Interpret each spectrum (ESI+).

spec = Spectrum(spectrumId="S1", precursorCharge="1+", precMz=291.1549, peak_list=[(273.123,120),(273.087,70),(273.052,67),(259.130,191,"C11H19N2O5+"),(249.145,430,"C10H21N2O5+"),(241.118,173,"C11H17N2O4+"),(231.134,65,"C10H19N2O4+"),(231.113,75),(211.108,369,"C10H15N2O3+"),(193.097,1000,"C10H13N2O2+"),(181.098,256,"C9H13N2O2+"),(179.082,869,"C9H11N2O2+"),(169.097,826,"C8H13N2O2+"),(152.071,74,"C8H10NO2+"),(151.087,132,"C8H11N2O+"),(146.081,303,"C6H12NO3+"),(140.071,81,"C7H10NO2+"),(138.056,58,"C7H8NO2+"),(137.071,338,"C7H9N2O+"),(128.071,164,"C6H10NO2+"),(114.055,235,"C5H8NO2+"),(110.060,160,"C6H8NO+"),(99.045,68,"C5H7O2+"),(95.050,69,"C6H7O+"),(88.076,154,"C4H10NO+"),(86.061,110,"C4H8NO+"),(83.050,75,"C5H7O+"),(82.066,55,"C5H8N+")])
Likely formula C12H22N2O6 ([M+H]+, ion C12H23N2O6+). tR 1.2 min.

spec = Spectrum(spectrumId="S2", precursorCharge="1+", precMz=235.1442, peak_list=[(235.144,444,"C13H19N2O2+ (precursor)"),(217.134,59,"C13H17N2O+"),(203.118,1000,"C12H15N2O+"),(188.095,35),(175.123,63,"C11H15N2+"),(160.099,11),(146.084,45),(143.034,200),(119.034,41),(101.024,29)])
Ion formula probably C13H19N2O2+. tR 3.6 min.

spec = Spectrum(spectrumId="S3", precursorCharge="1+", precMz=314.1446, peak_list=[(265.092,524,"C10H17O8+"),(247.081,161,"C10H15O7+"),(240.160,62),(229.071,810,"C10H13O6+"),(216.080,72),(211.060,379,"C10H11O5+"),(199.060,149,"C9H11O5+"),(197.044,60),(187.060,97,"C8H11O5+"),(181.049,57),(169.050,190,"C8H9O4+"),(157.050,86,"C7H9O4+"),(151.039,160,"C8H7O3+"),(143.034,100,"C6H7O4+"),(139.039,200,"C7H7O3+"),(133.050,849,"C5H9O4+"),(127.039,757,"C6H7O3+"),(123.044,68,"C7H7O2+"),(115.039,923,"C5H7O3+"),(111.044,59,"C6H7O2+"),(103.039,208,"C4H7O3+"),(99.044,61,"C5H7O2+"),(97.029,1000,"C5H5O2+"),(95.050,61,"C6H7O+"),(95.013,56,"C5H3O2+"),(87.045,95,"C4H7O2+"),(85.029,482,"C4H5O2+"),(81.034,79,"C5H5O+")])
Likely formula C11H20O9 ([M+NH4]+, ion C11H24NO9+). Class: Organooxygen compounds. tR 0.9 min.

spec = Spectrum(spectrumId="S4", precursorCharge="1+", precMz=191.0816, peak_list=[(191.082,1000,"C10H11N2O2+ (precursor)"),(173.108,77),(173.071,186,"C10H9N2O+"),(163.087,17),(163.075,8),(159.065,9),(147.055,718,"C8H7N2O+"),(145.101,20),(145.065,8),(141.055,8),(131.085,15),(130.029,7),(117.070,11),(113.060,25),(99.045,15),(91.055,7)])
The ion is C10H11N2O2+. tR 3.6 min.

spec = Spectrum(spectrumId="S5", precursorCharge="1+", precMz=344.1549, peak_list=[(344.155,88,"C12H26NO10+ (precursor)"),(327.111,38),(326.134,35),(309.099,43),(295.102,74,"C11H19O9+"),(263.092,41),(241.072,95,"C11H13O6+"),(223.060,33),(222.078,34),(170.058,82),(165.077,41,"C6H13O5+"),(163.060,437,"C6H11O5+"),(145.050,456,"C6H9O4+"),(136.062,57),(133.050,1000,"C5H9O4+"),(127.039,447,"C6H7O3+"),(125.060,44,"C7H9O2+"),(115.039,632,"C5H7O3+"),(111.045,47,"C6H7O2+"),(109.029,50,"C6H5O2+"),(103.039,64,"C4H7O3+"),(99.045,61,"C5H7O2+"),(97.029,530,"C5H5O2+"),(91.040,95,"C3H7O3+"),(88.076,41),(87.045,172,"C4H7O2+"),(85.029,772,"C4H5O2+"),(81.034,42,"C5H5O+")])
Likely formula C12H22O10 ([M+NH4]+, ion C12H26NO10+). Class: Organooxygen compounds. tR 0.9 min.

spec = Spectrum(spectrumId="S6", precursorCharge="1+", precMz=265.0919, peak_list=[(247.144,372),(247.108,542),(233.122,135),(229.071,502,"C10H13O6+"),(211.061,123,"C10H11O5+"),(199.060,148,"C9H11O5+"),(188.092,429),(170.081,504),(169.050,252,"C8H9O4+"),(157.049,212,"C7H9O4+"),(151.039,346,"C8H7O3+"),(139.039,365,"C7H7O3+"),(128.071,192),(127.039,1000,"C6H7O3+"),(126.055,212),(125.023,151,"C6H5O3+"),(123.044,200,"C7H7O2+"),(117.055,169,"C5H9O3+"),(115.039,431,"C5H7O3+"),(111.044,196,"C6H7O2+"),(103.039,258,"C4H7O3+"),(99.045,124,"C5H7O2+"),(97.029,370,"C5H5O2+"),(95.050,134,"C6H7O+"),(95.013,169,"C5H3O2+"),(85.029,339,"C4H5O2+"),(83.050,117,"C5H7O+"),(81.034,196,"C5H5O+")])
The ion is C10H17O8+. tR 1.1 min.

spec = Spectrum(spectrumId="S7", precursorCharge="1+", precMz=231.1276, peak_list=[(231.128,1000,"C9H19N4OS+ (precursor)"),(214.101,396,"C9H16N3OS+"),(202.123,58),(199.152,38),(189.106,35,"C8H17N2OS+"),(181.050,17),(172.079,384,"C8H14NOS+"),(171.095,271,"C8H15N2S+"),(167.071,19),(166.097,39,"C8H12N3O+"),(153.055,31),(139.075,17),(139.039,25),(135.080,20),(132.102,24),(125.060,30),(121.065,24),(115.087,260,"C5H11N2O+"),(114.103,533,"C5H12N3+"),(111.044,33),(101.006,576,"C4H5OS+"),(98.061,31,"C5H8NO+"),(97.077,18),(95.050,24,"C6H7O+"),(93.070,21),(86.097,21),(83.050,24,"C5H7O+"),(79.055,18)])
Likely formula C9H18N4OS ([M+H]+, ion C9H19N4OS+). Class: Carboxylic acids and derivatives. tR 2.7 min.
Chance of each structure for C9H18N4OS [M+H]+: CSC=CC(=O)NCCCCNC(=N)N (in silico) (16%); CSC=CC(=O)NC(=N)NCCCCN (in silico) (4%); something else (80%)

spec = Spectrum(spectrumId="S8", precursorCharge="1+", precMz=328.1601, peak_list=[(279.108,390,"C11H19O8+"),(261.097,343),(243.087,142,"C11H15O6+"),(229.070,367),(225.076,143,"C11H13O5+"),(211.060,806,"C10H11O5+"),(183.065,148,"C9H11O4+"),(179.035,174,"C9H7O4+"),(169.050,508,"C8H9O4+"),(165.054,186,"C9H9O3+"),(155.034,210,"C7H7O4+"),(151.040,242,"C8H7O3+"),(139.039,1000,"C7H7O3+"),(133.050,260,"C5H9O4+"),(129.055,179,"C6H9O3+"),(127.039,439,"C6H7O3+"),(123.044,157,"C7H7O2+"),(117.055,148,"C5H9O3+"),(115.039,417,"C5H7O3+"),(111.045,420,"C6H7O2+"),(105.034,133,"C7H5O+"),(103.040,212,"C4H7O3+"),(99.045,383,"C5H7O2+"),(97.029,607,"C5H5O2+"),(87.045,473,"C4H7O2+"),(85.029,506,"C4H5O2+"),(81.034,180,"C5H5O+"),(75.045,205,"C3H7O2+")])
Likely formula C12H22O9 ([M+NH4]+, ion C12H26NO9+). Class: Organooxygen compounds. tR 1.3 min.

spec = Spectrum(spectrumId="S9", precursorCharge="1+", precMz=228.1596, peak_list=[(228.160,1000,"C12H22NO3+ (precursor)"),(210.185,146),(210.149,215,"C12H20NO2+"),(210.113,56),(210.076,39),(196.097,28),(196.060,44),(192.175,61),(178.123,40,"C11H16NO+"),(168.102,38,"C9H14NO2+"),(168.065,46),(161.096,25,"C11H13O+"),(156.102,57,"C8H14NO2+"),(154.123,250,"C9H16NO+"),(154.087,34,"C8H12NO2+"),(140.071,26,"C7H10NO2+"),(139.076,24,"C8H11O2+"),(136.112,312,"C9H14N+"),(136.076,34),(133.101,146,"C10H13+"),(124.076,23,"C7H10NO+"),(119.086,172,"C9H11+"),(105.070,41,"C8H9+"),(102.056,26,"C4H8NO2+"),(95.086,22,"C7H11+"),(94.066,23,"C6H8N+"),(93.070,44,"C7H9+"),(91.055,36,"C7H7+")])
Likely formula C12H21NO3 ([M+H]+, ion C12H22NO3+). tR 3.0 min.

spec = Spectrum(spectrumId="S10", precursorCharge="1+", precMz=196.0969, peak_list=[(196.097,296,"C10H14NO3+ (precursor)"),(179.091,49),(179.070,228,"C10H11O3+"),(178.120,26),(178.086,171,"C10H12NO2+"),(178.050,18),(168.102,19),(168.066,20),(164.107,22),(164.071,93,"C9H10NO2+"),(154.086,23),(154.050,18),(151.076,23),(150.091,105,"C9H12NO+"),(147.044,124,"C9H7O2+"),(137.060,510,"C8H9O2+"),(136.112,45),(136.076,1000,"C8H10NO+"),(119.071,17),(119.049,205,"C8H7O+"),(117.055,564,"C5H9O3+"),(108.081,23),(107.071,25),(103.039,21),(91.055,98,"C7H7+"),(89.060,26),(87.045,77,"C4H7O2+"),(85.029,22)])
The ion is C10H14NO3+. tR 2.1 min.

spec = Spectrum(spectrumId="S11", precursorCharge="1+", precMz=242.1751, peak_list=[(242.175,1000,"C13H24NO3+ (precursor)"),(224.164,13),(224.127,9),(210.076,106),(196.170,817,"C12H22NO+"),(196.098,10),(192.065,17),(182.081,46),(180.175,59,"C12H22N+"),(164.070,9),(161.096,8),(154.086,12),(136.076,12),(133.101,21),(124.112,9),(119.086,9),(109.102,17),(107.086,33,"C8H11+"),(105.070,17),(98.097,15),(95.086,11),(95.050,12),(93.070,28),(91.055,9),(85.089,55),(84.081,30),(81.070,14),(79.055,9)])
Likely formula C13H23NO3 ([M+H]+, ion C13H24NO3+). tR 3.8 min.

spec = Spectrum(spectrumId="S12", precursorCharge="1+", precMz=257.1859, peak_list=[(257.189,114,"C13H25N2O3+ (precursor)"),(239.091,63),(221.117,38),(221.080,44),(211.097,45),(207.065,51),(197.079,44),(193.086,76),(179.070,100),(165.091,50,"C10H13O2+"),(165.055,51),(161.096,35),(161.060,38),(151.076,73),(147.081,37),(137.060,57,"C8H9O2+"),(135.081,41,"C9H11O+"),(130.087,187,"C6H12NO2+"),(123.081,38),(119.086,46,"C9H11+"),(111.081,34),(109.065,53,"C7H9O+"),(107.086,42,"C8H11+"),(105.070,47,"C8H9+"),(100.113,1000,"C6H14N+"),(95.086,34),(95.050,41,"C6H7O+"),(93.070,37)])
The ion is C13H25N2O3+. Class: Carboxylic acids and derivatives. tR 3.7 min.
Chance of each structure for C13H24N2O3 [M+H]+: CCC(C)C(NC)C(=O)N1CCCC1C(=O)OC (in silico) (12%); something else (88%)

spec = Spectrum(spectrumId="S13", precursorCharge="1+", precMz=161.0809, peak_list=[(161.081,41,"C7H13O4+ (precursor)"),(143.071,23),(138.034,112),(133.065,12),(129.055,23),(125.060,11),(115.076,62,"C6H11O2+"),(115.039,29),(115.022,34),(113.060,84,"C6H9O2+"),(111.045,146,"C6H7O2+"),(111.008,12),(105.070,15),(103.039,16),(101.060,309,"C5H9O2+"),(101.024,77,"C4H5O3+"),(99.045,353,"C5H7O2+"),(98.037,32),(97.065,57,"C6H9O+"),(97.029,23),(89.060,47,"C4H9O2+"),(87.045,495,"C4H7O2+"),(85.065,323,"C5H9O+"),(85.029,1000,"C4H5O2+"),(83.050,584,"C5H7O+"),(83.013,35),(81.034,37),(75.045,115,"C3H7O2+")])
The ion is C7H13O4+. tR 1.2 min.

spec = Spectrum(spectrumId="S14", precursorCharge="1+", precMz=221.0922, peak_list=[(221.093,626,"C11H13N2O3+ (precursor)"),(204.064,37),(203.118,225),(203.082,203,"C11H11N2O2+"),(193.097,36),(177.102,85),(176.107,27),(175.122,35),(175.087,1000,"C10H11N2O+"),(171.084,109),(162.091,34),(158.060,331,"C10H8NO+"),(157.076,106,"C10H9N2+"),(141.054,28),(139.039,57,"C7H7O3+"),(132.044,106,"C8H6NO+"),(130.065,176,"C9H8N+"),(129.074,47),(129.055,98,"C6H9O3+"),(128.070,36),(127.058,28),(112.048,68),(111.044,117,"C6H7O2+"),(99.044,37),(97.029,80,"C5H5O2+"),(87.044,28),(85.029,32),(83.050,72,"C5H7O+")])
Likely formula C11H12N2O3 ([M+H]+, ion C11H13N2O3+). tR 1.7 min.
Chance of each structure for C11H12N2O3 [M+H]+: Oxindolylalanine, NC(CC1C(=O)Nc2ccccc21)C(=O)O (47%); something else (53%)

spec = Spectrum(spectrumId="S15", precursorCharge="1+", precMz=268.1544, peak_list=[(268.155,1000,"C14H22NO4+ (precursor)"),(250.181,33),(250.144,43,"C14H20NO3+"),(250.106,89),(250.071,28),(236.093,22),(232.096,23),(222.148,26),(222.114,20,"C12H16NO3+"),(208.133,34,"C12H18NO2+"),(206.118,16,"C12H16NO2+"),(204.101,27),(201.076,56),(194.118,22,"C11H16NO2+"),(194.082,20,"C10H12NO3+"),(187.060,30),(183.065,36,"C9H11O4+"),(171.066,18,"C8H11O4+"),(169.050,68,"C8H9O4+"),(162.091,16,"C10H12NO+"),(141.055,193,"C7H9O3+"),(127.039,34,"C6H7O3+"),(111.045,22,"C6H7O2+"),(109.029,25,"C6H5O2+"),(99.045,35,"C5H7O2+"),(95.050,22,"C6H7O+"),(87.045,16,"C4H7O2+"),(85.029,19,"C4H5O2+")])
The ion is C14H22NO4+. tR 2.1 min.

spec = Spectrum(spectrumId="S16", precursorCharge="1+", precMz=159.0653, peak_list=[(159.066,77,"C7H11O4+ (precursor)"),(146.962,28),(141.055,32),(136.035,27),(128.951,46),(127.039,110,"C6H7O3+"),(126.006,79),(125.003,237),(122.020,36),(119.034,22),(113.964,30),(113.060,87,"C6H9O2+"),(113.041,35),(111.045,66,"C6H7O2+"),(109.029,64,"C6H5O2+"),(107.996,46),(106.992,174),(99.044,314,"C5H7O2+"),(97.029,245,"C5H5O2+"),(97.008,202),(90.948,26),(85.065,47,"C5H9O+"),(85.029,1000,"C4H5O2+"),(84.960,24),(83.050,53,"C5H7O+"),(81.034,164,"C5H5O+"),(78.998,56),(75.045,39)])
The ion is C7H11O4+. May be an in-source fragment. tR 0.8 min.

spec = Spectrum(spectrumId="S17", precursorCharge="1+", precMz=251.1392, peak_list=[(251.139,1000,"C13H19N2O3+ (precursor)"),(234.113,91,"C13H16NO3+"),(234.076,27),(233.166,24),(233.129,44,"C13H17N2O2+"),(233.093,35),(233.044,32),(219.113,248,"C12H15N2O2+"),(219.077,29),(209.129,23,"C11H17N2O2+"),(209.094,29),(206.118,111,"C12H16NO2+"),(205.083,31),(191.119,135,"C11H15N2O+"),(178.086,29,"C10H12NO2+"),(177.103,112,"C10H13N2O+"),(164.107,28,"C10H14NO+"),(163.076,25,"C10H11O2+"),(159.081,24,"C11H11O+"),(145.102,27,"C11H13+"),(135.081,27,"C9H11O+"),(131.086,29,"C10H11+"),(124.076,20,"C7H10NO+"),(121.065,24,"C8H9O+"),(119.086,27,"C9H11+"),(111.044,33,"C6H7O2+"),(105.070,22,"C8H9+"),(95.050,22,"C6H7O+")])
Likely formula C13H18N2O3 ([M+H]+, ion C13H19N2O3+). tR 3.7 min.
Chance of each structure for C13H18N2O3 [M+H]+: Lacosamide, COCC(NC(C)=O)C(=O)NCc1ccccc1 (12%); something else (88%)

spec = Spectrum(spectrumId="S18", precursorCharge="1+", precMz=245.1432, peak_list=[(245.145,1000,"C10H21N4OS+ (precursor)"),(228.117,204,"C10H18N3OS+"),(227.083,49),(214.101,131,"C9H16N3OS+"),(209.081,27),(199.098,50),(189.106,201,"C8H17N2OS+"),(181.086,28),(172.079,656,"C8H14NOS+"),(171.095,353,"C8H15N2S+"),(167.071,49),(153.055,28),(149.060,29),(141.055,76),(139.076,29),(129.102,270,"C6H13N2O+"),(128.118,271,"C6H14N3+"),(125.096,67,"C8H13O+"),(125.060,38),(115.087,107,"C5H11N2O+"),(114.103,155,"C5H12N3+"),(114.038,61,"C5H8NS+"),(109.065,38,"C7H9O+"),(107.086,38,"C8H11+"),(101.006,466,"C4H5OS+"),(97.065,60,"C6H9O+"),(86.097,155,"C5H12N+"),(83.086,30,"C6H11+")])
Level 4: C10H20N4OS | [M+H]+. tR 3.1 min.

spec = Spectrum(spectrumId="S19", precursorCharge="1+", precMz=326.1441, peak_list=[(309.143,141),(309.107,117),(308.115,170),(277.092,147,"C11H17O8+"),(262.109,84),(259.081,479,"C11H15O7+"),(245.064,99),(241.071,388,"C11H13O6+"),(227.055,184),(223.060,169,"C11H11O5+"),(213.075,110,"C10H13O5+"),(209.044,307,"C10H9O5+"),(199.060,158,"C9H11O5+"),(181.050,531,"C9H9O4+"),(169.050,201,"C8H9O4+"),(163.039,128,"C9H7O3+"),(153.055,315,"C8H9O3+"),(149.024,119,"C8H5O3+"),(139.039,1000,"C7H7O3+"),(129.055,73,"C6H9O3+"),(127.039,144,"C6H7O3+"),(125.060,82,"C7H9O2+"),(121.029,164,"C7H5O2+"),(115.039,152,"C5H7O3+"),(111.044,221,"C6H7O2+"),(101.060,177,"C5H9O2+"),(97.029,85,"C5H5O2+"),(95.050,78,"C6H7O+")])
Likely formula C12H20O9 ([M+NH4]+, ion C12H24NO9+). tR 2.5 min.

spec = Spectrum(spectrumId="S20", precursorCharge="1+", precMz=210.1490, peak_list=[(210.149,1000,"C12H20NO2+ (precursor)"),(193.061,15),(192.137,21),(192.101,68),(192.064,50),(182.081,16),(178.085,25),(178.050,34),(164.107,24,"C10H14NO+"),(164.070,67),(161.081,31),(150.100,19),(150.091,19,"C9H12NO+"),(150.055,19),(143.071,53),(133.049,16),(129.055,65),(117.055,16),(111.045,54,"C6H7O2+"),(107.086,23,"C8H11+"),(101.060,336,"C5H9O2+"),(99.045,218,"C5H7O2+"),(97.029,53,"C5H5O2+"),(89.060,30),(87.045,118,"C4H7O2+"),(85.065,16,"C5H9O+"),(85.029,221,"C4H5O2+"),(83.050,40,"C5H7O+")])
The ion is C12H20NO2+. tR 2.0 min.

spec = Spectrum(spectrumId="S21", precursorCharge="1+", precMz=243.1339, peak_list=[(243.137,50,"C11H19N2O4+ (precursor)"),(225.076,54),(211.110,50),(211.080,46),(211.060,60),(197.173,534),(196.170,47),(193.050,50),(183.113,1000,"C9H15N2O2+"),(183.068,44),(165.091,53,"C10H13O2+"),(165.055,97,"C9H9O3+"),(155.118,72,"C8H15N2O+"),(151.075,47,"C9H11O2+"),(151.039,41,"C8H7O3+"),(138.092,82,"C8H12NO+"),(137.060,69,"C8H9O2+"),(132.102,416,"C6H14NO2+"),(130.087,563,"C6H12NO2+"),(123.081,47,"C8H11O+"),(123.044,42,"C7H7O2+"),(121.065,36),(109.065,55,"C7H9O+"),(107.086,40),(95.050,66,"C6H7O+"),(93.070,46,"C7H9+"),(86.097,139,"C5H12N+"),(84.045,428,"C4H6NO+")])
The ion is C11H19N2O4+. Class: Carboxylic acids and derivatives. tR 3.8 min.

spec = Spectrum(spectrumId="S22", precursorCharge="1+", precMz=296.1606, peak_list=[(296.160,1000,"C14H22N3O4+ (precursor)"),(279.137,9),(278.177,10),(278.144,23),(278.103,16),(264.123,24),(264.087,9),(250.106,8),(246.113,8),(236.164,7),(236.127,5),(236.091,6),(232.096,11),(222.149,14,"C13H20NO2+"),(218.081,9),(204.102,7),(197.045,32,"C7H7N3O4+•"),(169.050,10,"C8H9O4+"),(162.103,252,"C9H12N3+"),(161.096,7),(147.079,8),(145.050,6),(127.039,10,"C6H7O3+"),(103.039,17,"C4H7O3+"),(99.044,7),(89.060,7),(87.045,7),(84.081,12,"C5H10N+")])
The ion is C14H22N3O4+. This ion alone may not settle the call. tR 3.6 min.

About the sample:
Source given for the study: environmental samples
Mass spectrometer: Q Exactive
Preparation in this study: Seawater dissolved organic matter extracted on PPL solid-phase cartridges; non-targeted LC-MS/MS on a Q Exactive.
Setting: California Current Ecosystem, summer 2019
Extract: PPL solid-phase extraction
Material: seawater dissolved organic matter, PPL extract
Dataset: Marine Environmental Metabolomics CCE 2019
